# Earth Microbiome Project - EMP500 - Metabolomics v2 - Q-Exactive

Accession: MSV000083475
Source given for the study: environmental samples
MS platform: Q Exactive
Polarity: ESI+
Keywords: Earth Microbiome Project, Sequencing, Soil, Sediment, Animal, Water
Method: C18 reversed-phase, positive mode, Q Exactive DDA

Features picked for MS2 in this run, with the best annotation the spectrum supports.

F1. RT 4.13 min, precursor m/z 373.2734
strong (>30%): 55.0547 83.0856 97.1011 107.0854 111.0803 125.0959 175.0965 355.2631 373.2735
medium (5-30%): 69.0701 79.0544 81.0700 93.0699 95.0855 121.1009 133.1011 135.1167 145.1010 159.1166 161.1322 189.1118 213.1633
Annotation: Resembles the [M+H-H2O]+ spectrum of 8-hydroxy-8-(3-octyloxiran-2-yl)octanoic acid (CCCCCCCCC1OC1C(O)CCCCCCC(=O)O, m/z 297.2424); the precursor differs by +C6H4. That gives C24H37O3+. The scaffold is a hypothesis.
Assigned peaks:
- m/z 55.0547 C4H7+
- m/z 69.0701 C5H9+
- m/z 79.0544 C6H7+
- m/z 81.0700 C6H9+
- m/z 83.0856 C6H11+
- m/z 93.0699 C7H9+
- m/z 95.0855 C7H11+
- m/z 97.1011 C7H13+
- m/z 107.0854 C8H11+
- m/z 111.0803 C7H11O+
- m/z 121.1009 C9H13+
- m/z 125.0959 C8H13O+
- m/z 133.1011 C10H13+
- m/z 135.1167 C10H15+
- m/z 145.1010 C11H13+
- m/z 159.1166 C12H15+
- m/z 161.1322 C12H17+
- m/z 213.1633 C16H21+ (C8H16O3 lost)
- m/z 355.2631 C24H35O2+ (H2O lost)
- m/z 373.2735 C24H37O3+ precursor

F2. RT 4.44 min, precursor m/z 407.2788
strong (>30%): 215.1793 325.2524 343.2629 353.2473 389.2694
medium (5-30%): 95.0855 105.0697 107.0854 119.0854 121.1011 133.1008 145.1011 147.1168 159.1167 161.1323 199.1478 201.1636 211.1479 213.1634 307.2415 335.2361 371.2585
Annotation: C24H39O5+; most likely C24H38O5 as [M+H]+. No structure assigned. (p = 0.95).
Assigned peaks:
- m/z 95.0855 C7H11+
- m/z 105.0697 C8H9+
- m/z 107.0854 C8H11+
- m/z 119.0854 C9H11+
- m/z 121.1011 C9H13+
- m/z 133.1008 C10H13+
- m/z 145.1011 C11H13+
- m/z 147.1168 C11H15+
- m/z 159.1167 C12H15+
- m/z 161.1323 C12H17+
- m/z 199.1478 C15H19+
- m/z 201.1636 C15H21+
- m/z 211.1479 C16H19+ (C8H20O5 lost)
- m/z 213.1634 C16H21+ (C8H18O5 lost)
- m/z 215.1793 C16H23+ (C8H16O5 lost)
- m/z 307.2415 C23H31+ (CH8O5 lost)
- m/z 325.2524 C23H33O+ (CH6O4 lost)
- m/z 335.2361 C24H31O+ (H8O4 lost)
- m/z 343.2629 C23H35O2+ (CH2O2 + H2O lost)
- m/z 353.2473 C24H33O2+ (3 H2O lost)
- m/z 371.2585 C24H35O3+ (2 H2O lost)
- m/z 389.2694 C24H37O4+ (H2O lost)
Chance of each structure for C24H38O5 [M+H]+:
- 3-alpha-7-beta-12-keto, CC(CCC(=O)O)C1CCC2C3C(O)CC4CC(O)CCC4(C)C3CC(=O)C12C: 0.07
- CC(CCC(=O)O)C1CCC2C3CCC4CC(O)CCC4(C)C3C(O)C(=O)C12C: 0.07
- 3alpha,9alpha-Dihydroxy-11-oxo-5beta-cholan-24-oic Acid, CC(CCC(=O)O)C1CCC2C3CCC4CC(O)CCC4(C)C3(O)C(=O)CC12C: 0.05
- CC(CCC(=O)O)C1CC(=O)C2C3CCC4CC(O)CCC4(C)C3CC(O)C12C: 0.03
- none of these: 0.78

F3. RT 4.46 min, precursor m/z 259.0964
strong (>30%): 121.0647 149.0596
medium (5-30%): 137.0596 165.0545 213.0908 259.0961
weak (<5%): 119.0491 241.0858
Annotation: C15H14O4, seen as [M+H]+; assigned to O-Desmethylangolensin, CC(C(=O)c1ccc(O)cc1O)c1ccc(O)cc1. (p = 0.97).
Assigned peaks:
- m/z 119.0491 C8H7O+ (C7H8O3 lost)
- m/z 121.0647 C8H9O+ (C7H6O3 lost)
- m/z 137.0596 C8H9O2+ (C7H6O2 lost)
- m/z 149.0596 C9H9O2+ (C6H6O2 lost)
- m/z 165.0545 C9H9O3+ (C6H6O lost)
- m/z 213.0908 C14H13O2+ (CH2O2 lost)
- m/z 259.0961 C15H15O4+ precursor
Chance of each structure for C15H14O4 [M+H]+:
- O-Desmethylangolensin, CC(C(=O)c1ccc(O)cc1O)c1ccc(O)cc1: 0.97
- none of these: 0.03

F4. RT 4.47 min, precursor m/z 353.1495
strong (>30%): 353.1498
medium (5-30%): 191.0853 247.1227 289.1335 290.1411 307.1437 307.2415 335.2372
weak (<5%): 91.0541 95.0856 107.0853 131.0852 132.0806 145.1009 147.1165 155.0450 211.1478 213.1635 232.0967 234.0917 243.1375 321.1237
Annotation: C20H21N2O4+; most likely C20H20N2O4 as [M+H]+. No structure assigned. (p = 0.72).
Assigned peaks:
- m/z 91.0541 C7H7+
- m/z 95.0856 C7H11+
- m/z 107.0853 C8H11+
- m/z 131.0852 C10H11+
- m/z 132.0806 C9H10N+
- m/z 145.1009 C11H13+
- m/z 147.1165 C11H15+
- m/z 155.0450 C6H7N2O3+ (C14H14O lost)
- m/z 191.0853 C15H11+ (C5H10N2O4 lost)
- m/z 211.1478 C16H19+ (C4H2N2O4 lost)
- m/z 232.0967 C13H14NO3+ (C7H7NO lost)
- m/z 234.0917 C16H12NO+ (C4H9NO3 lost)
- m/z 243.1375 C16H19O2+ (C4H2N2O2 lost)
- m/z 247.1227 C17H15N2+ (C3H6O4 lost)
- m/z 289.1335 C19H17N2O+ (CH2O2 + H2O lost)
- m/z 290.1411 C19H18N2O+•
- m/z 307.1437 C19H19N2O2+ (CH2O2 lost)
- m/z 321.1237 C19H17N2O3+ (CH4O lost)
- m/z 353.1498 C20H21N2O4+ precursor

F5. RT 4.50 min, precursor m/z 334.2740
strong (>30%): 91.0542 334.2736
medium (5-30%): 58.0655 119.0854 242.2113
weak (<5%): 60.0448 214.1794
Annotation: C21H36NO2+; most likely C21H36NO2 as [M]+. No structure assigned. (p = 0.83).
Assigned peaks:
- m/z 58.0655 C3H8N+
- m/z 91.0542 C7H7+
- m/z 119.0854 C9H11+
- m/z 214.1794 C12H24NO2+ (C9H12 lost)
- m/z 242.2113 C14H28NO2+ (C7H8 lost)
- m/z 334.2736 C21H36NO2+ precursor
Chance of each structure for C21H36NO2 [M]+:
- C[N+](C)(CCCCCCCCCCCC(=O)O)Cc1ccccc1 (in silico): 0.12
- CCc1ccc(C[N+](C)(C)CCCCCCCCCC(=O)O)cc1 (in silico): 0.04
- none of these: 0.84

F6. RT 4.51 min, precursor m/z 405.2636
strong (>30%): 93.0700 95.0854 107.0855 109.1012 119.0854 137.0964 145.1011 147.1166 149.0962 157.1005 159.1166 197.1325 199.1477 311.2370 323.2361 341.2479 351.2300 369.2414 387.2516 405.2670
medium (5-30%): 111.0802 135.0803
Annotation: Ion formula C24H37O5+; adduct and structure open. (p = 0.99).
Assigned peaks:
- m/z 93.0700 C7H9+
- m/z 95.0854 C7H11+
- m/z 107.0855 C8H11+
- m/z 109.1012 C8H13+
- m/z 111.0802 C7H11O+
- m/z 119.0854 C9H11+
- m/z 135.0803 C9H11O+
- m/z 137.0964 C9H13O+
- m/z 145.1011 C11H13+
- m/z 147.1166 C11H15+
- m/z 149.0962 C10H13O+
- m/z 157.1005 C12H13+
- m/z 159.1166 C12H15+
- m/z 197.1325 C15H17+
- m/z 199.1477 C15H19+
- m/z 311.2370 C22H31O+ (C2H6O4 lost)
- m/z 323.2361 C23H31O+ (CH6O4 lost)
- m/z 341.2479 C23H33O2+ (CH2O2 + H2O lost)
- m/z 369.2414 C24H33O3+ (2 H2O lost)
- m/z 387.2516 C24H35O4+ (H2O lost)
- m/z 405.2670 C24H37O5+ precursor

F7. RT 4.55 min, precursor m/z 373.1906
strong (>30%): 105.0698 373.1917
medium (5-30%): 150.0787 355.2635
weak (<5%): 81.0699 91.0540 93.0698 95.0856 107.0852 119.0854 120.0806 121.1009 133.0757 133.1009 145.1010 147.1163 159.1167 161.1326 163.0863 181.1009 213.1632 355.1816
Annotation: Best ion formula, uncertain: C24H25N2O2+. (p = 0.53).
Assigned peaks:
- m/z 91.0540 C7H7+
- m/z 95.0856 C7H11+
- m/z 105.0698 C8H9+
- m/z 107.0852 C8H11+
- m/z 120.0806 C8H10N+
- m/z 133.0757 C8H9N2+
- m/z 145.1010 C11H13+
- m/z 147.1163 C11H15+
- m/z 150.0787 C8H10N2O+•
- m/z 159.1167 C12H15+
- m/z 163.0863 C9H11N2O+
- m/z 181.1009 C14H13+ (C10H12N2O2 lost)
- m/z 373.1917 C24H25N2O2+ precursor

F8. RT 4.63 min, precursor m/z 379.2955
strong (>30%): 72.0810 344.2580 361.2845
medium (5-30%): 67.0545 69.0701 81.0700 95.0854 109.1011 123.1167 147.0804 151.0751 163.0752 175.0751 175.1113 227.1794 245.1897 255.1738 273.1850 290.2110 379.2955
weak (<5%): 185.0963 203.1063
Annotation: C22H39N2O3+; most likely C22H38N2O3 as [M+H]+. No structure assigned. (p = 0.73).
Assigned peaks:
- m/z 67.0545 C5H7+
- m/z 69.0701 C5H9+
- m/z 72.0810 C4H10N+
- m/z 81.0700 C6H9+
- m/z 95.0854 C7H11+
- m/z 109.1011 C8H13+
- m/z 123.1167 C9H15+
- m/z 147.0804 C10H11O+
- m/z 151.0751 C9H11O2+
- m/z 163.0752 C10H11O2+
- m/z 175.0751 C11H11O2+
- m/z 175.1113 C12H15O+
- m/z 185.0963 C13H13O+ (C9H26N2O2 lost)
- m/z 203.1063 C13H15O2+ (C9H24N2O lost)
- m/z 245.1897 C17H25O+ (C5H14N2O2 lost)
- m/z 290.2110 C18H28NO2+ (C4H11NO lost)
- m/z 344.2580 C22H34NO2+ (H2O + NH3 lost)
- m/z 361.2845 C22H37N2O2+ (H2O lost)
- m/z 379.2955 C22H39N2O3+ precursor

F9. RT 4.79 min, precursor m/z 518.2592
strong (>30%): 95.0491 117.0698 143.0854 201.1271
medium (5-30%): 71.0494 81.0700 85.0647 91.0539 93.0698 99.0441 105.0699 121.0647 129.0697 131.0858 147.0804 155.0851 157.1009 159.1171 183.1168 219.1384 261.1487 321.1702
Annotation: C24H40NO11+; most likely C24H36O11 as [M+NH4]+. No structure assigned. (p = 0.96).
Assigned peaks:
- m/z 71.0494 C4H7O+
- m/z 81.0700 C6H9+
- m/z 85.0647 C5H9O+
- m/z 91.0539 C7H7+
- m/z 93.0698 C7H9+
- m/z 95.0491 C6H7O+
- m/z 99.0441 C5H7O2+
- m/z 105.0699 C8H9+
- m/z 117.0698 C9H9+
- m/z 121.0647 C8H9O+
- m/z 129.0697 C10H9+
- m/z 131.0858 C10H11+
- m/z 143.0854 C11H11+
- m/z 147.0804 C10H11O+
- m/z 155.0851 C12H11+
- m/z 157.1009 C12H13+
- m/z 159.1171 C12H15+
- m/z 183.1168 C14H15+
- m/z 201.1271 C14H17O+
- m/z 219.1384 C14H19O2+
- m/z 261.1487 C16H21O3+
- m/z 321.1702 C18H25O5+ (C6H15NO6 lost)

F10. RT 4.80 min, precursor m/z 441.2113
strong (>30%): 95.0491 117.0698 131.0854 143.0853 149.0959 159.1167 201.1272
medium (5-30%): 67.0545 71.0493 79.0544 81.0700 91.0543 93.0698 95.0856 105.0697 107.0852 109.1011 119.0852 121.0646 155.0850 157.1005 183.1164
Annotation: C22H33O9+; most likely C22H32O9 as [M+H]+. No structure assigned. (p = 0.85).
Assigned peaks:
- m/z 67.0545 C5H7+
- m/z 71.0493 C4H7O+
- m/z 79.0544 C6H7+
- m/z 81.0700 C6H9+
- m/z 91.0543 C7H7+
- m/z 93.0698 C7H9+
- m/z 95.0491 C6H7O+
- m/z 95.0856 C7H11+
- m/z 105.0697 C8H9+
- m/z 107.0852 C8H11+
- m/z 109.1011 C8H13+
- m/z 117.0698 C9H9+
- m/z 119.0852 C9H11+
- m/z 121.0646 C8H9O+
- m/z 131.0854 C10H11+
- m/z 143.0853 C11H11+
- m/z 149.0959 C10H13O+
- m/z 155.0850 C12H11+
- m/z 157.1005 C12H13+
- m/z 159.1167 C12H15+
- m/z 183.1164 C14H15+
- m/z 201.1272 C14H17O+

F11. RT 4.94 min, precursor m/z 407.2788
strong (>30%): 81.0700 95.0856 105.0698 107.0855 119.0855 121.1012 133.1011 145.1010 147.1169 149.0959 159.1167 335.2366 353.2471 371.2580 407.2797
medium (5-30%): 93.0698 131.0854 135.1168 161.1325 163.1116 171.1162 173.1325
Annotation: C24H39O5+; most likely C24H38O5 as [M+H]+. No structure assigned. (p = 0.92).
Assigned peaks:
- m/z 81.0700 C6H9+
- m/z 93.0698 C7H9+
- m/z 95.0856 C7H11+
- m/z 105.0698 C8H9+
- m/z 107.0855 C8H11+
- m/z 119.0855 C9H11+
- m/z 121.1012 C9H13+
- m/z 131.0854 C10H11+
- m/z 133.1011 C10H13+
- m/z 135.1168 C10H15+
- m/z 145.1010 C11H13+
- m/z 147.1169 C11H15+
- m/z 149.0959 C10H13O+
- m/z 159.1167 C12H15+
- m/z 161.1325 C12H17+
- m/z 163.1116 C11H15O+
- m/z 171.1162 C13H15+
- m/z 173.1325 C13H17+
- m/z 335.2366 C24H31O+ (H8O4 lost)
- m/z 353.2471 C24H33O2+ (3 H2O lost)
- m/z 371.2580 C24H35O3+ (2 H2O lost)
- m/z 407.2797 C24H39O5+ precursor
Chance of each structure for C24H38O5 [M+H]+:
- CC(CCC(=O)O)C1CCC2C3C(=O)C(O)C4CC(O)CCC4(C)C3CCC12C: 0.14
- 3alpha,12beta-Dihydroxy-11-oxo-5beta-cholan-24-oic Acid, CC(CCC(=O)O)C1CCC2C3CCC4CC(O)CCC4(C)C3C(=O)C(O)C12C: 0.06
- 7-Ketodeoxycholic acid, CC(CCC(=O)O)C1CCC2C3C(=O)CC4CC(O)CCC4(C)C3CC(O)C12C: 0.04
- CC(CCC(=O)O)C1CCC2C3CCC4CC(O)CCC4(C)C3CC(=O)OC12C: 0.04
- none of these: 0.72

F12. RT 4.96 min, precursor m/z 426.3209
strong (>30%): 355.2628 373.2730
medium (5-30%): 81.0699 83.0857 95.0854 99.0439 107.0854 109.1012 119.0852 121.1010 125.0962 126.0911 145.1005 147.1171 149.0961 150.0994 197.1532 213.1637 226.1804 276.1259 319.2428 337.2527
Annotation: Ion formula C24H44NO5+; adduct and structure open. (p = 1.00).
Assigned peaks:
- m/z 81.0699 C6H9+
- m/z 83.0857 C6H11+
- m/z 95.0854 C7H11+
- m/z 99.0439 C5H7O2+
- m/z 107.0854 C8H11+
- m/z 109.1012 C8H13+
- m/z 119.0852 C9H11+
- m/z 121.1010 C9H13+
- m/z 125.0962 C8H13O+
- m/z 145.1005 C11H13+
- m/z 147.1171 C11H15+
- m/z 149.0961 C10H13O+
- m/z 197.1532 C12H21O2+
- m/z 213.1637 C16H21+
- m/z 226.1804 C13H24NO2+
- m/z 337.2527 C24H33O+ (H11NO4 lost)
- m/z 355.2628 C24H35O2+ (H9NO3 lost)
- m/z 373.2730 C24H37O3+ (2 H2O + NH3 lost)

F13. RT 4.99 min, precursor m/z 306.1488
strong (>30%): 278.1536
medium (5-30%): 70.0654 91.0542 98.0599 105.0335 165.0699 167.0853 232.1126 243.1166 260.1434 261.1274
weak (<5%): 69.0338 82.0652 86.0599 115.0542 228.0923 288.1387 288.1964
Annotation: Best ion formula, uncertain: C20H20NO2+. (p = 0.83).
Assigned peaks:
- m/z 70.0654 C4H8N+
- m/z 91.0542 C7H7+
- m/z 98.0599 C5H8NO+
- m/z 105.0335 C7H5O+
- m/z 165.0699 C13H9+ (C7H11NO2 lost)
- m/z 167.0853 C13H11+ (C7H9NO2 lost)
- m/z 232.1126 C17H14N+ (C3H6O2 lost)
- m/z 243.1166 C19H15+ (CH5NO2 lost)
- m/z 260.1434 C19H18N+ (CH2O2 lost)
- m/z 261.1274 C19H17O+ (CH3NO lost)
- m/z 278.1536 C19H20NO+ (CO lost)
- m/z 288.1387 C20H18NO+ (H2O lost)

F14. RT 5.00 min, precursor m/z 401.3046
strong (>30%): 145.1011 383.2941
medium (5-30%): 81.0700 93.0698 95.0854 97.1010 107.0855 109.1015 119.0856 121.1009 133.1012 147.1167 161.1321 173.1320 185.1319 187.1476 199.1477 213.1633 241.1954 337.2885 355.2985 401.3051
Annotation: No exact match. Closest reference: Deoxycholic acid, CC(CCC(=O)O)C1CCC2C3CCC4CC(O)CCC4(C)C3CC(O)C12C ([M+H-H2O]+ 375.2894), shifted by +26.0157 (+C2H2). That gives C26H41O3+. Suggests C2H2 more (two carbons and a double bond). Treat the relationship as a lead only.
Assigned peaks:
- m/z 81.0700 C6H9+
- m/z 93.0698 C7H9+
- m/z 95.0854 C7H11+
- m/z 107.0855 C8H11+
- m/z 109.1015 C8H13+
- m/z 119.0856 C9H11+
- m/z 121.1009 C9H13+
- m/z 133.1012 C10H13+
- m/z 145.1011 C11H13+
- m/z 147.1167 C11H15+
- m/z 161.1321 C12H17+
- m/z 173.1320 C13H17+
- m/z 185.1319 C14H17+
- m/z 187.1476 C14H19+
- m/z 199.1477 C15H19+
- m/z 213.1633 C16H21+ (C10H20O3 lost)
- m/z 241.1954 C18H25+ (C8H16O3 lost)
- m/z 337.2885 C25H37+ (CH2O2 + H2O lost)
- m/z 383.2941 C26H39O2+ (H2O lost)
- m/z 401.3051 C26H41O3+ precursor

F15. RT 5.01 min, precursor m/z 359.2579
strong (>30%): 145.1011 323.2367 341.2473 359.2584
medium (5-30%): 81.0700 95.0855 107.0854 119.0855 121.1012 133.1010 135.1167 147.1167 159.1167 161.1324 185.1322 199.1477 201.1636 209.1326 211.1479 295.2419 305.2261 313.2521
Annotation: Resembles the [M+H-H2O]+ spectrum of 12-Ketolithocholic acid (CC(CCC(=O)O)C1CCC2C3CCC4CC(O)CCC4(C)C3CC(=O)C12C, m/z 373.2737); the precursor differs by -CH2. Ion formula C23H35O3+. The link is tentative.
Assigned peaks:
- m/z 95.0855 C7H11+
- m/z 107.0854 C8H11+
- m/z 119.0855 C9H11+
- m/z 121.1012 C9H13+
- m/z 133.1010 C10H13+
- m/z 135.1167 C10H15+
- m/z 145.1011 C11H13+
- m/z 147.1167 C11H15+
- m/z 159.1167 C12H15+
- m/z 161.1324 C12H17+ (C11H18O3 lost)
- m/z 185.1322 C14H17+ (C9H18O3 lost)
- m/z 199.1477 C15H19+ (C8H16O3 lost)
- m/z 201.1636 C15H21+ (C8H14O3 lost)
- m/z 211.1479 C16H19+ (C7H16O3 lost)
- m/z 295.2419 C22H31+ (CH2O2 + H2O lost)
- m/z 305.2261 C23H29+ (3 H2O lost)
- m/z 313.2521 C22H33O+ (CH2O2 lost)
- m/z 323.2367 C23H31O+ (2 H2O lost)
- m/z 341.2473 C23H33O2+ (H2O lost)
- m/z 359.2584 C23H35O3+ precursor

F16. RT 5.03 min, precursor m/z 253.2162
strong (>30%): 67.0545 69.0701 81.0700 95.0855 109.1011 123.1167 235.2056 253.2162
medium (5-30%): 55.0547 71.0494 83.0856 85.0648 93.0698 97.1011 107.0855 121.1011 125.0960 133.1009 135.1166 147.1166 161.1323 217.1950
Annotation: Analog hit: FA 18:1;O2 | [M+H-H2O]+ | delta -44.0262 | -C2H4O. Ion formula C16H29O2+. The formula is firmer than the structure.
Assigned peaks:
- m/z 55.0547 C4H7+ (C12H22O2 lost)
- m/z 67.0545 C5H7+ (C11H22O2 lost)
- m/z 69.0701 C5H9+ (C11H20O2 lost)
- m/z 71.0494 C4H7O+ (C12H22O lost)
- m/z 81.0700 C6H9+ (C10H20O2 lost)
- m/z 83.0856 C6H11+ (C10H18O2 lost)
- m/z 85.0648 C5H9O+ (C11H20O lost)
- m/z 93.0698 C7H9+ (C9H20O2 lost)
- m/z 95.0855 C7H11+ (C9H18O2 lost)
- m/z 97.1011 C7H13+ (C9H16O2 lost)
- m/z 107.0855 C8H11+ (C8H18O2 lost)
- m/z 109.1011 C8H13+ (C8H16O2 lost)
- m/z 121.1011 C9H13+ (C7H16O2 lost)
- m/z 123.1167 C9H15+ (C7H14O2 lost)
- m/z 125.0960 C8H13O+ (C8H16O lost)
- m/z 133.1009 C10H13+ (C6H16O2 lost)
- m/z 135.1166 C10H15+ (C6H14O2 lost)
- m/z 217.1950 C16H25+ (2 H2O lost)
- m/z 235.2056 C16H27O+ (H2O lost)
- m/z 253.2162 C16H29O2+ precursor

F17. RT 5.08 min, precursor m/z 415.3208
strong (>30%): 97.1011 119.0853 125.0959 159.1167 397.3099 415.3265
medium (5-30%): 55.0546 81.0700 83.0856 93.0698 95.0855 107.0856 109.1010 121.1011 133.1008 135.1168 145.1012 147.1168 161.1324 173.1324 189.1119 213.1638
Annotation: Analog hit: cholestan-6-oxo-3,5-diol (LMST01010126) | CC(C)CCCC(C)C1CCC2C3CC(=O)C4(O)CC(O)CCC4(C)C3CCC12C | [M+H-H2O]+ | delta +13.9793 | +O -H2. That gives C27H43O3+. The formula is firmer than the structure.
Assigned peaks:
- m/z 55.0546 C4H7+
- m/z 81.0700 C6H9+
- m/z 83.0856 C6H11+
- m/z 93.0698 C7H9+
- m/z 95.0855 C7H11+
- m/z 97.1011 C7H13+
- m/z 107.0856 C8H11+
- m/z 109.1010 C8H13+
- m/z 119.0853 C9H11+
- m/z 121.1011 C9H13+
- m/z 125.0959 C8H13O+
- m/z 133.1008 C10H13+
- m/z 135.1168 C10H15+
- m/z 145.1012 C11H13+
- m/z 147.1168 C11H15+
- m/z 159.1167 C12H15+
- m/z 161.1324 C12H17+
- m/z 173.1324 C13H17+
- m/z 213.1638 C16H21+
- m/z 397.3099 C27H41O2+ (H2O lost)

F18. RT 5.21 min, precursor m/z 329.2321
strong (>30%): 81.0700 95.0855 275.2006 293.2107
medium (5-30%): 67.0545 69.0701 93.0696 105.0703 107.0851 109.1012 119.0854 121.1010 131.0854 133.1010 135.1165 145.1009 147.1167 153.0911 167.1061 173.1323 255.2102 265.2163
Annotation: Ion formula C18H33O5+; adduct and structure open. Likely class: Fatty Acyls. (p = 1.00).
Assigned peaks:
- m/z 67.0545 C5H7+
- m/z 69.0701 C5H9+
- m/z 81.0700 C6H9+
- m/z 93.0696 C7H9+
- m/z 95.0855 C7H11+
- m/z 105.0703 C8H9+
- m/z 107.0851 C8H11+
- m/z 109.1012 C8H13+
- m/z 119.0854 C9H11+
- m/z 121.1010 C9H13+
- m/z 131.0854 C10H11+ (C8H22O5 lost)
- m/z 133.1010 C10H13+ (C8H20O5 lost)
- m/z 135.1165 C10H15+ (C8H18O5 lost)
- m/z 145.1009 C11H13+ (C7H20O5 lost)
- m/z 147.1167 C11H15+ (C7H18O5 lost)
- m/z 153.0911 C9H13O2+ (C9H20O3 lost)
- m/z 167.1061 C10H15O2+ (C8H18O3 lost)
- m/z 173.1323 C13H17+ (C5H16O5 lost)
- m/z 265.2163 C17H29O2+ (CH2O2 + H2O lost)
- m/z 275.2006 C18H27O2+ (3 H2O lost)
- m/z 293.2107 C18H29O3+ (2 H2O lost)

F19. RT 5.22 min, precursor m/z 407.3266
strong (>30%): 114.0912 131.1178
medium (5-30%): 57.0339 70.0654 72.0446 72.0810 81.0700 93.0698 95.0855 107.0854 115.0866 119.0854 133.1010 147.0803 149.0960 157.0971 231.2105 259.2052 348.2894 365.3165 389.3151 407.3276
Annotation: C24H43N2O3+; most likely C24H42N2O3 as [M+H]+. No structure assigned. (p = 0.71).
Assigned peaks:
- m/z 57.0339 C3H5O+
- m/z 70.0654 C4H8N+
- m/z 72.0446 C3H6NO+
- m/z 72.0810 C4H10N+
- m/z 81.0700 C6H9+
- m/z 93.0698 C7H9+
- m/z 95.0855 C7H11+
- m/z 107.0854 C8H11+
- m/z 114.0912 C6H12NO+
- m/z 115.0866 C5H11N2O+
- m/z 119.0854 C9H11+
- m/z 131.1178 C6H15N2O+
- m/z 133.1010 C10H13+
- m/z 147.0803 C10H11O+
- m/z 149.0960 C10H13O+
- m/z 157.0971 C7H13N2O2+
- m/z 231.2105 C17H27+ (C7H16N2O3 lost)
- m/z 259.2052 C18H27O+ (C6H16N2O2 lost)
- m/z 348.2894 C22H38NO2+ (C2H5NO lost)
- m/z 365.3165 C22H41N2O2+ (C2H2O lost)
- m/z 389.3151 C24H41N2O2+ (H2O lost)
- m/z 407.3276 C24H43N2O3+ precursor

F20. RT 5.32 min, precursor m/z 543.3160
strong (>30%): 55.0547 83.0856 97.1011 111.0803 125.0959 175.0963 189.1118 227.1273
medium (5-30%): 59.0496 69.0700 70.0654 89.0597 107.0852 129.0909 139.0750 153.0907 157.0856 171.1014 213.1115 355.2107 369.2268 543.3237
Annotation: Precursor ion composition C28H47O10+; no structure assigned.
Assigned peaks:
- m/z 55.0547 C4H7+
- m/z 59.0496 C3H7O+
- m/z 69.0700 C5H9+
- m/z 83.0856 C6H11+
- m/z 89.0597 C4H9O2+
- m/z 97.1011 C7H13+
- m/z 107.0852 C8H11+
- m/z 111.0803 C7H11O+
- m/z 125.0959 C8H13O+
- m/z 129.0909 C7H13O2+
- m/z 139.0750 C8H11O2+
- m/z 153.0907 C9H13O2+
- m/z 157.0856 C8H13O3+
- m/z 171.1014 C9H15O3+
- m/z 175.0963 C8H15O4+
- m/z 189.1118 C9H17O4+
- m/z 213.1115 C11H17O4+
- m/z 227.1273 C12H19O4+
- m/z 355.2107 C19H31O6+ (C9H16O4 lost)
- m/z 369.2268 C20H33O6+ (C8H14O4 lost)

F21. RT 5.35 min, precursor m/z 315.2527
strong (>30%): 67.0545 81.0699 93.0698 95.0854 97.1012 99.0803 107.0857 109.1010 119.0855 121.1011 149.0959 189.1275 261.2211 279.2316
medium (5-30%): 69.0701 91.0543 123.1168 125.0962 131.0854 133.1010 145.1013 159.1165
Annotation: C18H35O4+; most likely C18H34O4 as [M+H]+. No structure assigned. (p = 0.91).
Assigned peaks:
- m/z 67.0545 C5H7+
- m/z 69.0701 C5H9+
- m/z 81.0699 C6H9+
- m/z 91.0543 C7H7+
- m/z 93.0698 C7H9+
- m/z 95.0854 C7H11+
- m/z 97.1012 C7H13+
- m/z 99.0803 C6H11O+
- m/z 107.0857 C8H11+
- m/z 109.1010 C8H13+
- m/z 119.0855 C9H11+ (C9H24O4 lost)
- m/z 121.1011 C9H13+ (C9H22O4 lost)
- m/z 123.1168 C9H15+ (C9H20O4 lost)
- m/z 125.0962 C8H13O+ (C10H22O3 lost)
- m/z 131.0854 C10H11+ (C8H24O4 lost)
- m/z 133.1010 C10H13+ (C8H22O4 lost)
- m/z 145.1013 C11H13+ (C7H22O4 lost)
- m/z 149.0959 C10H13O+ (C8H22O3 lost)
- m/z 159.1165 C12H15+ (C6H20O4 lost)
- m/z 261.2211 C18H29O+ (3 H2O lost)
- m/z 279.2316 C18H31O2+ (2 H2O lost)

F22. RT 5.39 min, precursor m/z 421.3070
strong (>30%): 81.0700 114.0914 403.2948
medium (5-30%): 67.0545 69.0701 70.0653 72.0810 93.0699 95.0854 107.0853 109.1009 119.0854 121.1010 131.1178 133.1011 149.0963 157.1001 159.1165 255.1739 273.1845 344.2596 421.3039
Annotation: Best ion formula, uncertain: C24H41N2O4+. (p = 0.89).
Assigned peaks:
- m/z 67.0545 C5H7+
- m/z 69.0701 C5H9+
- m/z 70.0653 C4H8N+
- m/z 72.0810 C4H10N+
- m/z 81.0700 C6H9+
- m/z 93.0699 C7H9+
- m/z 95.0854 C7H11+
- m/z 107.0853 C8H11+
- m/z 109.1009 C8H13+
- m/z 114.0914 C6H12NO+
- m/z 119.0854 C9H11+
- m/z 121.1010 C9H13+
- m/z 131.1178 C6H15N2O+
- m/z 133.1011 C10H13+
- m/z 149.0963 C10H13O+
- m/z 157.1001 C12H13+
- m/z 159.1165 C12H15+
- m/z 273.1845 C18H25O2+ (C6H16N2O2 lost)
- m/z 403.2948 C24H39N2O3+ (H2O lost)
- m/z 421.3039 C24H41N2O4+ precursor

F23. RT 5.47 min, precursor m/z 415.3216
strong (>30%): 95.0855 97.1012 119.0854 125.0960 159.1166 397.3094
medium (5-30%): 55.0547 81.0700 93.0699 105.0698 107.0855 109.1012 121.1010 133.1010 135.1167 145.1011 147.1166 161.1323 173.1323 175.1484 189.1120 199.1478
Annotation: Level 3: related to the [M+H-2H2O]+ ion of Muricholic acid, CC(CCC(=O)O)C1CCC2C3C(O)C(O)C4CC(O)CCC4(C)C3CCC12C, with +C3H6 (+42.0470 Da). That gives C27H43O3+. The scaffold is a hypothesis.
Assigned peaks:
- m/z 55.0547 C4H7+
- m/z 81.0700 C6H9+
- m/z 93.0699 C7H9+
- m/z 95.0855 C7H11+
- m/z 97.1012 C7H13+
- m/z 105.0698 C8H9+
- m/z 107.0855 C8H11+
- m/z 109.1012 C8H13+
- m/z 119.0854 C9H11+
- m/z 121.1010 C9H13+
- m/z 133.1010 C10H13+
- m/z 135.1167 C10H15+
- m/z 145.1011 C11H13+
- m/z 147.1166 C11H15+
- m/z 159.1166 C12H15+
- m/z 161.1323 C12H17+
- m/z 173.1323 C13H17+
- m/z 175.1484 C13H19+
- m/z 199.1478 C15H19+
- m/z 397.3094 C27H41O2+ (H2O lost)

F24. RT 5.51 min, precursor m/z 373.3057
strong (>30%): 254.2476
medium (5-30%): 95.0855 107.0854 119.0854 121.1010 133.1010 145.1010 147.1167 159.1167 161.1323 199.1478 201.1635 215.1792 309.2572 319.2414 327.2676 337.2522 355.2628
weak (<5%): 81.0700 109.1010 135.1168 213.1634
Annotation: Ion formula C20H41N2O4+; adduct and structure open. Another ion of the same compound would help confirm this. (p = 0.92).
Assigned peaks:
- m/z 81.0700 C6H9+
- m/z 95.0855 C7H11+
- m/z 107.0854 C8H11+
- m/z 109.1010 C8H13+
- m/z 119.0854 C9H11+
- m/z 121.1010 C9H13+
- m/z 133.1010 C10H13+
- m/z 135.1168 C10H15+
- m/z 145.1010 C11H13+
- m/z 147.1167 C11H15+
- m/z 159.1167 C12H15+
- m/z 161.1323 C12H17+
- m/z 199.1478 C15H19+ (C5H22N2O4 lost)
- m/z 201.1635 C15H21+ (C5H20N2O4 lost)
- m/z 254.2476 C16H32NO+ (C4H9NO3 lost)

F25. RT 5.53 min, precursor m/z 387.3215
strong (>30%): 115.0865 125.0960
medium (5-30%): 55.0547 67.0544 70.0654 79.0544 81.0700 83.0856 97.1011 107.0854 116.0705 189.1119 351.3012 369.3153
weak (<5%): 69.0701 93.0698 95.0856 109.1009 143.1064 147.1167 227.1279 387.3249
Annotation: Ion formula C21H43N2O4+; adduct and structure open. (p = 1.00).
Assigned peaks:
- m/z 55.0547 C4H7+
- m/z 67.0544 C5H7+
- m/z 69.0701 C5H9+
- m/z 70.0654 C4H8N+
- m/z 79.0544 C6H7+
- m/z 81.0700 C6H9+
- m/z 83.0856 C6H11+
- m/z 97.1011 C7H13+
- m/z 107.0854 C8H11+
- m/z 115.0865 C5H11N2O+
- m/z 116.0705 C5H10NO2+
- m/z 125.0960 C8H13O+
- m/z 189.1119 C9H17O4+ (C12H26N2 lost)
- m/z 351.3012 C21H39N2O2+ (2 H2O lost)
- m/z 387.3249 C21H43N2O4+ precursor
